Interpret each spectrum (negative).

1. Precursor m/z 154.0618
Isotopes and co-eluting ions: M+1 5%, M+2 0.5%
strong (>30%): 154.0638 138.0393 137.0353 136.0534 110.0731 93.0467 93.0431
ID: The ion is C6H8N3O2-. RT 0.7 min. Collision energy 15.
Peak assignments: 154.0638: C6H8N3O2- (precursor); 137.0353: C6H5N2O2- (loss of NH3); 110.0731: C5H8N3- (loss of CO2); 93.0467: C5H5N2- (loss of CH3NO2)

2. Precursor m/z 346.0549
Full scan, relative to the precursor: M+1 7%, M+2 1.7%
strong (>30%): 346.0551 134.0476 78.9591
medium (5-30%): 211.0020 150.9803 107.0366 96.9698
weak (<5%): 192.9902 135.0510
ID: Level 2: 3'-AMP | C10H14N5O7P | [M-H]- | Nc1ncnc2c1ncn2C1OC(CO)C(OP(=O)(O)O)C1O. Class: Nucleosides, nucleotides, and analogues > Ribonucleoside 3'-phosphates. RT 0.9 min. Collision energy 15.
Peak assignments: 346.0551: C10H13N5O7P- (precursor); 134.0476: C5H4N5- deprotonated adenine; 107.0366: C4H3N4-; 96.9698: H2O4P- dihydrogen phosphate; 78.9591: O3P- metaphosphate

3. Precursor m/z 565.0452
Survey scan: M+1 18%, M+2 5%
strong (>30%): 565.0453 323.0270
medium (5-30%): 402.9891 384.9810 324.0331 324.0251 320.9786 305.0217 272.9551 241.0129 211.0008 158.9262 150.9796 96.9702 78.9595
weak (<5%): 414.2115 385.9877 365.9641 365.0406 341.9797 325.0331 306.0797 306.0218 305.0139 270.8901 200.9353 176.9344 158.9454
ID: Tentative: Uridine diphosphate glucose (C15H24N2O17P2, [M-H]-), O=c1ccn(C2OC(COP(=O)(O)OP(=O)(O)OC3OC(CO)C(O)C(O)C3O)C(O)C2O)c(=O)[nH]1, or a close isomer. (Nucleosides, nucleotides, and analogues / Pyrimidine nucleotides). RT 1.8 min. Collision energy 15.
Peak assignments: 565.0453: C15H23N2O17P2- (precursor); 150.9796: C3H4O5P-; 96.9702: H2O4P-; 78.9595: O3P-

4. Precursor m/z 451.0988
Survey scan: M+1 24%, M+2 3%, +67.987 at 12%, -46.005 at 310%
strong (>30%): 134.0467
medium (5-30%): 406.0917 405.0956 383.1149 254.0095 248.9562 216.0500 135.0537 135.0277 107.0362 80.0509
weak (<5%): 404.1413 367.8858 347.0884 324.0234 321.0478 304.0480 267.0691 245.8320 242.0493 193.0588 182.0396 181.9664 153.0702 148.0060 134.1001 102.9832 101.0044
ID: The ion is C15H20N6NaO7S-. Likely class: 5'-deoxyribonucleosides. Another ion of the same compound would help confirm this. RT 2.1 min. Collision energy 15.
Peak assignments: 405.0956: C14H18N6NaO5S- (loss of CH2O2); 148.0060: C2H7NNaO3S-; 135.0277: C8H7S-; 134.1001: C6H16NS-; 102.9832: CH4NaO2S-; 80.0509: C5H6N-

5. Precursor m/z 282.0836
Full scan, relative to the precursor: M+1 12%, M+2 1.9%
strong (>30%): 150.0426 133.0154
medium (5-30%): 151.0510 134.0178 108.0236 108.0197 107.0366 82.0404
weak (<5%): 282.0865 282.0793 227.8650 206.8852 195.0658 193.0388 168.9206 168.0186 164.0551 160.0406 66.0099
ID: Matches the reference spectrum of Guanosine. Formula C10H13N5O5, ion [M-H]-, structure N=c1nc(O)c2ncn(C3OC(CO)C(O)C3O)c2[nH]1. Compound class: Nucleosides, nucleotides, and analogues > Purine nucleosides. RT 2.5 min. Collision energy 15.
Peak assignments: 282.0865: C10H12N5O5- (precursor); 150.0426: C5H4N5O- from *n1cnc2c(O)nc(=N)[nH]c21; 108.0197: C4H2N3O-; 107.0366: C4H3N4-; 82.0404: C3H4N3-

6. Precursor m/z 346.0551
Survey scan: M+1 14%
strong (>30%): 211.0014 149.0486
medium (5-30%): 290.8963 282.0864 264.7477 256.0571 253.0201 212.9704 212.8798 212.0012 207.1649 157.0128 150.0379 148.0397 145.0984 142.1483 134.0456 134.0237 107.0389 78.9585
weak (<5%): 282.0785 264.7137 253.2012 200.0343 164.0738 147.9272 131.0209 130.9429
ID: The ion is C10H13N5O7P-. RT 2.7 min. Collision energy 15.
Peak assignments: 134.0456: C4H8NO4-; 78.9585: O3P-

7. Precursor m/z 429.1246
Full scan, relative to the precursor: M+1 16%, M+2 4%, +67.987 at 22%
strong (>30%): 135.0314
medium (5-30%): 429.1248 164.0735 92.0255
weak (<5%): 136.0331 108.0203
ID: C16H21N4O10-; most likely C16H22N4O10 as [M-H]-. No structure assigned. Likely class: Purine nucleosides. RT 2.9 min. Collision energy 15.
Candidates for C16H22N4O10 [M-H]-, with the chance of each: O=c1[nH]cnc2c1ncn2C1OC(CO)C(OC2OC(CO)C(O)C(O)C2O)C1O 0.10; something else 0.90
Peak assignments: 429.1248: C16H21N4O10- (precursor); 135.0314: C5H3N4O-; 92.0255: C4H2N3-

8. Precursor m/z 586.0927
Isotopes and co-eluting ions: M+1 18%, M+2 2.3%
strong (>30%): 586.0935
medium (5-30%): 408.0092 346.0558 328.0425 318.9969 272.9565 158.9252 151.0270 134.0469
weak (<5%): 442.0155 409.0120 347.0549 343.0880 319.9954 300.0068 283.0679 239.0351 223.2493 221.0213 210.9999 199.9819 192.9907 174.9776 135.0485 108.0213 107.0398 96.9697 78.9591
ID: C17H26N5O14P2-; most likely C17H27N5O14P2 as [M-H]-. No structure assigned. Likely class: Purine nucleotides. RT 3.1 min. Collision energy 15.
Candidates for C17H27N5O14P2 [M-H]-, with the chance of each: CCOC1OC(COP(=O)(O)OP(=O)(O)OCC2OC(n3cnc4c(N)ncnc43)C(O)C2O)C(O)C1O 0.09; CC1OC(COP(=O)(O)OP(=O)(O)OCC2OC(n3cnc4c(N)ncnc43)C(O)C2O)C(O)C(O)C1O (in silico) 0.07; Nc1ncnc2c1ncn2C1OC(COP(=O)(O)OP(=O)(O)OC2CC(CO)C(O)C(O)C2O)C(O)C1O 0.04; something else 0.80
Peak assignments: 586.0935: C17H26N5O14P2- (precursor); 192.9907: C5H6O6P-; 96.9697: H2O4P-; 78.9591: O3P-

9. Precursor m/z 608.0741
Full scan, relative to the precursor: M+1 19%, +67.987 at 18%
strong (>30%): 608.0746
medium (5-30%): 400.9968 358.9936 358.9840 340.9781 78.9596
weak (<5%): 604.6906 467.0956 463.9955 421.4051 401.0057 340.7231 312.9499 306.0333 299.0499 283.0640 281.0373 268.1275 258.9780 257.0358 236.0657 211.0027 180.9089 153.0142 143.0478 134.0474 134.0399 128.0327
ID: C17H25N5NaO14P2-; most likely C17H27N5O14P2 as [M+Na-2H]-. No structure assigned. Likely class: Purine nucleotides. Another ion of the same compound would help confirm this. RT 3.2 min. Collision energy 15.
Peak assignments: 608.0746: C17H25N5NaO14P2- (precursor); 128.0327: C3H7NNaO3-; 78.9596: O3P-

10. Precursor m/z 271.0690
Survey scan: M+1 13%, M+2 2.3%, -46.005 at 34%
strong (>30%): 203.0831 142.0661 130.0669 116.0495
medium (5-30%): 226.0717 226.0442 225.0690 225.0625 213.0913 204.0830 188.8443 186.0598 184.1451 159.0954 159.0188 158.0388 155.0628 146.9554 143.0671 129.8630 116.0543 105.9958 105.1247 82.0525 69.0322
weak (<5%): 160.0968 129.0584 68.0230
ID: The ion is C12H12N2NaO4-. Another ion of the same compound would help confirm this. RT 3.6 min. Collision energy 15.
Peak assignments: 226.0717: C11H11N2NaO2-•; 203.0831: C11H11N2O2- (loss of CHNaO2); 159.0188: C6H4N2NaO2-; 155.0628: C10H7N2-; 142.0661: C10H8N-; 130.0669: C9H8N-; 116.0495: C6H7NNa-; 69.0322: C2H6NaO-

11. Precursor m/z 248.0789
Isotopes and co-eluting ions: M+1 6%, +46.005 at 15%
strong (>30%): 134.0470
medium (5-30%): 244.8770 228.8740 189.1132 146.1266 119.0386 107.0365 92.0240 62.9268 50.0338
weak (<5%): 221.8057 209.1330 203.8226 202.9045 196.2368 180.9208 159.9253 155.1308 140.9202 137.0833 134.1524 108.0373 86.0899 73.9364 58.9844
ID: C10H10N5O3-; most likely C10H11N5O3 as [M-H]-. No structure assigned. RT 3.9 min. Collision energy 15.
Candidates for C10H11N5O3 [M-H]-, with the chance of each: Nc1ncnc2c1ncn2C1OC(CO)C2OC21 0.09; Nc1ncnc2c1ncn2C1OC(CO)C=C1O 0.05; Nc1ncnc2c3n(nc12)CC1OC3C(O)C1O 0.03; 5-(6-aminopurin-9-yl)-3-hydroxyoxolane-2-carbaldehyde, Nc1ncnc2c1ncn2C1CC(O)C(C=O)O1 0.03; something else 0.80
Peak assignments: 134.0470: C5H4N5-; 107.0365: C4H3N4-

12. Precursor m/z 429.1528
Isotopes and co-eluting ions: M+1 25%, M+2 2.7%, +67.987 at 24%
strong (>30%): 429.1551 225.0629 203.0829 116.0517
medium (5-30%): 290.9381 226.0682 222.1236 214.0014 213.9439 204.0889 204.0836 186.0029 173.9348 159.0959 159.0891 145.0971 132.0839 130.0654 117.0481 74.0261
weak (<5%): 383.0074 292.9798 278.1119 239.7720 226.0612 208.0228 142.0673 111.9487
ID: Formula C11H12N2O2, ion [2M+Na-2H]-. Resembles Tryptophan (NC(Cc1c[nH]c2ccccc12)C(=O)O) but not peak for peak; possibly an isomer. (Organoheterocyclic compounds > Indoles and derivatives). RT 4.2 min. Collision energy 15.
Peak assignments: 429.1551: C22H22N4NaO4- (precursor); 225.0629: C8H9N4O4-; 203.0829: C11H11N2O2-; 159.0891: C5H11N4O2-; 142.0673: C10H8N-; 130.0654: C9H8N-; 116.0517: C8H6N-

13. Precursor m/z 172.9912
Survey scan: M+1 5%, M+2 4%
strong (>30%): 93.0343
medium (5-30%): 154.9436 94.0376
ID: [M-H]- of C6H6O4S: Phenylsulfate, O=S(=O)(O)Oc1ccccc1. Likely class: Organic sulfuric acids and derivatives. RT 4.7 min. Collision energy 15.
Candidates for C6H6O4S [M-H]-, with the chance of each: Phenylsulfate, O=S(=O)(O)Oc1ccccc1 0.91; something else 0.09
Peak assignments: 93.0343: C6H5O- from *Oc1ccccc1

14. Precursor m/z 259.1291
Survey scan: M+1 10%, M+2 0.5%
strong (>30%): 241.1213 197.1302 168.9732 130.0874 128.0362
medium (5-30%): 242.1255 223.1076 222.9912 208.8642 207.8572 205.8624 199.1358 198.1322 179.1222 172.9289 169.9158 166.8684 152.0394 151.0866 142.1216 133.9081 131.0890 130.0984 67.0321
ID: C11H19N2O5-; most likely C11H20N2O5 as [M-H]-. No structure assigned. Likely class: Carboxylic acids and derivatives. RT 5.0 min. Collision energy 15.
Candidates for C11H20N2O5 [M-H]-, with the chance of each: gamma-Glutamylleucine, CC(C)CC(NC(=O)CCC(N)C(=O)O)C(=O)O 0.27; Glu-Leu, CC(C)CC(NC(=O)C(N)CCC(=O)O)C(=O)O 0.11; gamma-Glu-Ile, CCC(C)C(NC(=O)CCC(N)C(=O)O)C(=O)O 0.10; something else 0.52
Peak assignments: 241.1213: C11H17N2O4- (loss of H2O); 223.1076: C11H15N2O3- (loss of 2 H2O); 197.1302: C10H17N2O2- (loss of CH2O3); 130.0874: C6H12NO2-; 128.0362: C5H6NO3-

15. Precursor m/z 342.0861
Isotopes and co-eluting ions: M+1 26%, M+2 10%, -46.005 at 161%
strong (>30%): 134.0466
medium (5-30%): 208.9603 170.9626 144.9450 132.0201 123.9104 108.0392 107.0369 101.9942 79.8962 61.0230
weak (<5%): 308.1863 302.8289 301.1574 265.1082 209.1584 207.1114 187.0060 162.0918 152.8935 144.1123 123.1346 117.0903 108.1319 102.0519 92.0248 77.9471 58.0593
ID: The ion is C12H16N5O5S-. RT 5.2 min. Collision energy 15.
Peak assignments: 162.0918: C10H12NO-; 107.0369: C4H3N4-

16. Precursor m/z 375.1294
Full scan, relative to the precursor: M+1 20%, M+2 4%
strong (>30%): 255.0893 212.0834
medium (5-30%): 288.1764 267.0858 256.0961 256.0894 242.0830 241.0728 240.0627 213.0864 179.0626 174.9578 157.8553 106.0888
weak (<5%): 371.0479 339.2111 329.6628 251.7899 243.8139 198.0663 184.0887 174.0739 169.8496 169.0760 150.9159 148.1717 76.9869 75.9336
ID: Formula C17H20N4O6, ion [M-H]-. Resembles Riboflavin (Cc1cc2nc3c(=O)[nH]c(=O)nc-3n(CC(O)C(O)C(O)CO)c2cc1C) but not peak for peak; possibly an isomer. Belongs to Pteridines and derivatives. RT 6.9 min. Collision energy 15.
Peak assignments: 242.0830: C14H12NO3-; 240.0627: C9H10N3O5-; 212.0834: C12H10N3O-; 198.0663: C11H8N3O-; 184.0887: C11H10N3-

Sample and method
Acquired on: Waters SYNAPT G2-S
